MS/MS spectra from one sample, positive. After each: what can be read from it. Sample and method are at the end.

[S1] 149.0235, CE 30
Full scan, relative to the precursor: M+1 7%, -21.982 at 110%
strong (>30%): 149.0232 [C8H5O3+ (precursor)]
medium (5-30%): 121.0281 [C7H5O2+ (loss of CO)] 79.9847 123.9329
Call: Composition C8H5O3+; not identified further. Retention time: 347 s.

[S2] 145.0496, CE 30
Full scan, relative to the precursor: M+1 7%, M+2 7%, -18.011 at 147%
strong (>30%): 99.0438 [C5H7O2+ (loss of CH2O2)] 71.0497 [C4H7O+ (loss of C2H2O3)]
medium (5-30%): 85.0288 [C4H5O2+ (loss of C2H4O2)] 128.8430 145.0492 [C6H9O4+ (precursor)] 121.9659 110.0880
Call: Composition C6H9O4+; not identified further. Retention time: 348 s.

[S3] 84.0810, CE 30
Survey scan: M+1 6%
strong (>30%): 84.0809 [C5H10N+ (precursor)] 56.0501 [C3H6N+ (loss of C2H4)]
medium (5-30%): 67.0548 [C5H7+ (loss of NH3)]
Call: Composition C5H10N+; not identified further. Retention time: 352 s.
Structure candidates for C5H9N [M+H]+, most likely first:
0.24 Pentanenitrile, CCCCC#N
0.04 2-methyl-3-methylideneazetidine, C=C1CNC1C
0.72 other

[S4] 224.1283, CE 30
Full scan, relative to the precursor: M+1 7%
strong (>30%): 224.1282 [C12H18NO3+ (precursor)] 165.0546 [C9H9O3+ (loss of C3H9N)] 93.0698 [C7H9+]
medium (5-30%): 121.0647 [C8H9O+] 79.0545 [C6H7+] 58.0657 [C3H8N+] 60.0813 [C3H10N+] 200.9725 155.9746 177.9563
weak (<5%): 190.0490 208.0608 101.0597 [C5H9O2+] 91.0545 [C7H7+] 59.0498 [C3H7O+] 117.0538 [C5H9O3+] 95.0491 [C6H7O+] 119.0489 [C8H7O+] 71.9425 56.9500
Call: Composition C12H18NO3+; not identified further. Retention time: 353 s.
Structure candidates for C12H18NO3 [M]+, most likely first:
0.10 tyrosine betaine, C[N+](C)(C)C(Cc1ccc(O)cc1)C(=O)O
0.05 C[N+](C)(C)CC(OC(=O)O)c1ccccc1 (in silico)
0.85 other

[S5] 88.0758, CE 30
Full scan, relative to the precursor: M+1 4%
strong (>30%): 70.0656 [C4H8N+ (loss of H2O)] 88.0757 [C4H10NO+ (precursor)]
medium (5-30%): 71.0496 [C4H7O+ (loss of NH3)] 53.0392 [C4H5+ (loss of H2O + NH3)]
weak (<5%): 61.0289 86.0065
Call: C4H10NO+; most likely C4H9NO as [M+H]+. No structure assigned. Retention time: 355 s.
Structure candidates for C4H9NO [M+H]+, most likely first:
0.06 3-iminobutan-2-ol, CC(=N)C(C)O
0.06 4-iminobutan-2-ol, CC(O)CC=N
0.05 4-iminobutan-1-ol, N=CCCCO
0.83 other

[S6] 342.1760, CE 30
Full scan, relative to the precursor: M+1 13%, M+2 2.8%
strong (>30%): 73.0289 [C3H5O2+] 117.0546 [C5H9O3+] 103.0390 [C4H7O3+] 307.1391 [C13H23O8+ (loss of H2O + NH3)] 89.0598 [C4H9O2+]
medium (5-30%): 59.0497 [C3H7O+] 70.0658 325.1494 [C13H25O9+ (loss of NH3)] 87.0442 [C4H7O2+] 133.0857 342.1737 [C13H28NO9+ (precursor)] 103.0753 [C5H11O2+] 86.0966 147.0649 [C6H11O4+] 90.0632 116.0706 191.0910 [C8H15O5+] 84.0810 239.1487 [C10H23O6+] 297.1890 297.1549 [C12H25O8+ (loss of CH3NO)] 219.0877
weak (<5%): 81.0338 [C5H5O+] 267.1434 [C11H23O7+ (loss of C2H5NO2)] 279.1415 258.9805 325.1074 56.9982
Call: Tentative composition C13H28NO9+. Retention time: 362 s.

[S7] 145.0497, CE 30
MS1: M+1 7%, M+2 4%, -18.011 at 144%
strong (>30%): 99.0440 [C5H7O2+ (loss of CH2O2)] 121.9664 71.0497 [C4H7O+ (loss of C2H2O3)] 70.0079
medium (5-30%): 127.0390 [C6H7O3+ (loss of H2O)] 81.0342 [C5H5O+ (loss of CH2O2 + H2O)] 80.9138
Call: Composition C6H9O4+; not identified further. Retention time: 365 s.

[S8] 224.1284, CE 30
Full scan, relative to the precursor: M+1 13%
strong (>30%): 224.1282 [C12H18NO3+ (precursor)] 165.0546 [C9H9O3+ (loss of C3H9N)] 93.0699 [C7H9+]
medium (5-30%): 121.0647 [C8H9O+] 140.1070 [C8H14NO+ (loss of C4H4O2)] 58.0657 [C3H8N+] 79.0546 [C6H7+] 200.9721 155.9747 177.9563 60.0813 [C3H10N+] 98.0598 [C5H8NO+] 91.0542 [C7H7+]
weak (<5%): 156.9828 119.0493 [C8H7O+] 125.0834 137.9640 110.0599 [C6H8NO+] 124.0757 [C7H10NO+] 185.1298 84.0806 [C5H10N+] 208.0601 74.0325 112.0757 [C6H10NO+] 78.9003 87.8634
Call: Composition C12H18NO3+; not identified further. Retention time: 368 s.

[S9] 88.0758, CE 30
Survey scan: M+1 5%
strong (>30%): 70.0656 [C4H8N+ (loss of H2O)] 88.0758 [C4H10NO+ (precursor)]
medium (5-30%): 71.0496 [C4H7O+ (loss of NH3)] 53.0392 [C4H5+ (loss of H2O + NH3)] 67.9505
weak (<5%): 86.0064 71.0132
Call: C4H10NO+; most likely C4H9NO as [M+H]+. No structure assigned. Retention time: 370 s.
Structure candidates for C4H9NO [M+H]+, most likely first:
0.13 3-iminobutan-2-ol, CC(=N)C(C)O
0.08 4-iminobutan-2-ol, CC(O)CC=N
0.05 4-iminobutan-1-ol, N=CCCCO
0.74 other

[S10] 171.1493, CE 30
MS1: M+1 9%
strong (>30%): 171.1491 [C9H19N2O+ (precursor)] 89.0710 [C3H9N2O+ (loss of C6H10)] 72.0448 [C3H6NO+ (loss of C6H13N)]
medium (5-30%): 83.0857 [C6H11+ (loss of C3H8N2O)] 69.0704 [C5H9+] 148.9768 55.0549 [C4H7+]
weak (<5%): 130.9663 125.1322 107.9506 125.9608
Call: C9H19N2O+; most likely C9H18N2O as [M+H]+. No structure assigned. Retention time: 371 s.
Structure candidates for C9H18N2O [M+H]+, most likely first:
0.27 3-Cyclohexyl-1,1-dimethylurea, CN(C)C(=O)NC1CCCCC1
0.73 other

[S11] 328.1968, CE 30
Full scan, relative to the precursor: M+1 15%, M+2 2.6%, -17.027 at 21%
strong (>30%): 117.0546 [C5H9O3+] 311.1700 [C13H27O8+ (loss of NH3)] 98.9841 89.0597 [C4H9O2+]
medium (5-30%): 59.0498 [C3H7O+] 133.0860 161.0809 [C7H13O4+] 177.1122 [C8H17O4+] 174.9919 87.0441 [C4H7O2+]
weak (<5%): 70.0656 176.9897 328.1964 [C13H30NO8+ (precursor)] 252.9975
Call: C13H30NO8+; most likely C13H26O8 as [M+NH4]+. No structure assigned. Retention time: 375 s.
Structure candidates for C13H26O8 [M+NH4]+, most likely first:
0.45 O=COCCOCCOCCOCCOCCOCCO
0.11 COC(=O)COCCOCCOCCOCCOCCO
0.44 other

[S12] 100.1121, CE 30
strong (>30%): 56.0501 [C3H6N+ (loss of C3H8)] 83.0857 [C6H11+ (loss of NH3)] 55.0549 [C4H7+ (loss of C2H7N)]
medium (5-30%): 82.0654 72.0812 [C4H10N+ (loss of C2H4)] 100.1120 [C6H14N+ (precursor)]
weak (<5%): 57.0704 [C4H9+ (loss of C2H5N)] 88.0044 84.0890 73.0287 57.0341
Call: C6H14N+; most likely C6H13N as [M+H]+. No structure assigned. Retention time: 377 s.
Structure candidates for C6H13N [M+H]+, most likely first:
0.44 Cyclohexylamine, NC1CCCCC1
0.56 other

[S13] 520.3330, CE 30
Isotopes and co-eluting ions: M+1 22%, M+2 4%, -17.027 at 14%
strong (>30%): 89.0598 [C4H9O2+] 133.0859 503.3073 [C22H47O12+ (loss of NH3)]
medium (5-30%): 177.1122 [C8H17O4+] 520.3326 [C22H50NO12+ (precursor)] 87.0442 [C4H7O2+] 459.2814 [C20H43O11+ (loss of C2H7NO)] 70.0657 251.1752 504.3076 84.0811
weak (<5%): 221.1382 [C10H21O5+] 116.0708 130.0867 86.0970 134.0893 91.0574
Call: Composition C22H50NO12+; not identified further. Class: Organooxygen compounds. Retention time: 382 s.

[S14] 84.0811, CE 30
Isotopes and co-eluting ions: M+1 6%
strong (>30%): 84.0810 [C5H10N+ (precursor)] 56.0502 [C3H6N+ (loss of C2H4)]
medium (5-30%): 67.0548 [C5H7+ (loss of NH3)] 55.0549 [C4H7+ (loss of CH3N)]
weak (<5%): 76.8964
Call: Composition C5H10N+; not identified further. Possibly formed in the source. Retention time: 383 s.

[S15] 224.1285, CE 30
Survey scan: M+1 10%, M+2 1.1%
strong (>30%): 224.1282 [C12H18NO3+ (precursor)] 165.0547 [C9H9O3+ (loss of C3H9N)] 93.0699 [C7H9+]
medium (5-30%): 121.0647 [C8H9O+] 79.0545 [C6H7+] 200.9721 155.9742 58.0657 [C3H8N+] 177.9563 69.0996 60.0813 [C3H10N+]
weak (<5%): 84.0810 [C5H10N+] 132.9586 91.0543 [C7H7+] 156.9829 119.0490 [C8H7O+] 76.0398 [C2H6NO2+] 70.0655 [C4H8N+] 159.9459 124.0756 [C7H10NO+] 136.0746 125.0720 126.0914
Call: Composition C12H18NO3+; not identified further. Retention time: 384 s.

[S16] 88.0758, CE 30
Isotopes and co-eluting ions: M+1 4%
strong (>30%): 70.0656 [C4H8N+ (loss of H2O)] 88.0757 [C4H10NO+ (precursor)]
medium (5-30%): 71.0496 [C4H7O+ (loss of NH3)] 53.0392 [C4H5+ (loss of H2O + NH3)]
weak (<5%): 86.0064 61.0290
Call: C4H10NO+; most likely C4H9NO as [M+H]+. No structure assigned. Retention time: 386 s.
Structure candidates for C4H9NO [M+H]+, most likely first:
0.13 3-iminobutan-2-ol, CC(=N)C(C)O
0.08 4-iminobutan-2-ol, CC(O)CC=N
0.05 4-iminobutan-1-ol, N=CCCCO
0.74 other

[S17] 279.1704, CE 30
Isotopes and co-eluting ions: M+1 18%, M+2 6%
strong (>30%): 86.0965 [C5H12N+] 149.0234 [C8H5O3+]
medium (5-30%): 166.0859 [C9H12NO2+] 279.1710 [C15H23N2O3+ (precursor)] 69.0703 [C5H9+] 57.0705 [C4H9+] 120.0809 [C8H10N+]
Call: C15H23N2O3+; most likely C15H22N2O3 as [M+H]+. No structure assigned. Class: Carboxylic acids and derivatives. Retention time: 386 s.
Structure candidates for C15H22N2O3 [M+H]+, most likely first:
0.17 H-Ile-Phe, CCC(C)C(N)C(=O)NC(Cc1ccccc1)C(=O)O
0.06 H-Leu-Phe-OH, CC(C)CC(N)C(=O)NC(Cc1ccccc1)C(=O)O
0.77 other

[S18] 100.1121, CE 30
strong (>30%): 56.0501 [C3H6N+ (loss of C3H8)] 83.0858 [C6H11+ (loss of NH3)] 55.0549 [C4H7+ (loss of C2H7N)] 82.0654
medium (5-30%): 100.1121 [C6H14N+ (precursor)] 72.0813 [C4H10N+ (loss of C2H4)] 83.0494 82.0734 69.9744
weak (<5%): 98.0074 57.0342 89.0018 69.0342 88.0043 97.0096 73.0294
Call: C6H14N+; most likely C6H13N as [M+H]+. No structure assigned. Retention time: 392 s.
Structure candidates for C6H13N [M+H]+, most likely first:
0.44 Cyclohexylamine, NC1CCCCC1
0.56 other

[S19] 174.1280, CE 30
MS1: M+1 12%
strong (>30%): 174.1277 [C12H16N+ (precursor)]
medium (5-30%): 86.0966 [C5H12N+ (loss of C7H4)] 132.0809 [C9H10N+ (loss of C3H6)] 118.0653 [C8H8N+ (loss of C4H8)] 159.1041 [C11H13N+•] 128.1069 132.1019
weak (<5%): 145.0885 [C10H11N+•] 87.0442 144.0810 [C10H10N+ (loss of C2H6)] 131.0727 151.9390 157.1008 [C12H13+ (loss of NH3)] 82.8714 164.9939 149.8537
Call: Composition C12H16N+; not identified further. Retention time: 393 s.
Structure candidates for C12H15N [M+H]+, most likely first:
0.35 2,2,4-Trimethyl-1,2-dihydroquinoline, CC1=CC(C)(C)Nc2ccccc21
0.65 other

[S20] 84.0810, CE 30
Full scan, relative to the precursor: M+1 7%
strong (>30%): 84.0810 [C5H10N+ (precursor)] 56.0501 [C3H6N+ (loss of C2H4)]
weak (<5%): 67.0550 [C5H7+ (loss of NH3)] 55.0550 [C4H7+ (loss of CH3N)] 55.9943
Call: Composition C5H10N+; not identified further. Retention time: 398 s.
Structure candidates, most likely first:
0.21 Prolinol, OCC1CCCN1 as [M+H-H2O]+
0.10 piperidin-3-ol, OC1CCCNC1 as [M+H-H2O]+
0.05 Tetrahydropyridine, C1=CNCCC1 as [M+H]+
0.64 other

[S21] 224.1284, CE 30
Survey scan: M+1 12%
strong (>30%): 224.1283 [C12H18NO3+ (precursor)] 165.0548 [C9H9O3+ (loss of C3H9N)] 93.0699 [C7H9+]
medium (5-30%): 121.0647 [C8H9O+] 67.9013 200.9722 58.0657 [C3H8N+] 79.0547 [C6H7+] 155.9749 177.9564 60.0813 [C3H10N+]
weak (<5%): 91.0544 [C7H7+] 84.0810 [C5H10N+] 156.9826 201.9734 104.9537 137.0594 [C8H9O2+ (loss of C4H9NO)] 65.9862
Call: Composition C12H18NO3+; not identified further. Retention time: 399 s.

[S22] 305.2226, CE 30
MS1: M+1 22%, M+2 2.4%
strong (>30%): 305.2223 [C18H29N2O2+ (precursor)] 176.1433 [C12H18N+] 84.0809 [C5H10N+]
medium (5-30%): 260.2007 [C17H26NO+ (loss of CH3NO)] 130.0865 [C6H12NO2+] 70.0656 [C4H8N+] 86.0965 [C5H12N+]
weak (<5%): 177.1461
Call: Tentative composition C18H29N2O2+. Retention time: 400 s.

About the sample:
Mass spectrometer: Thermo Scientific Q Exactive Plus
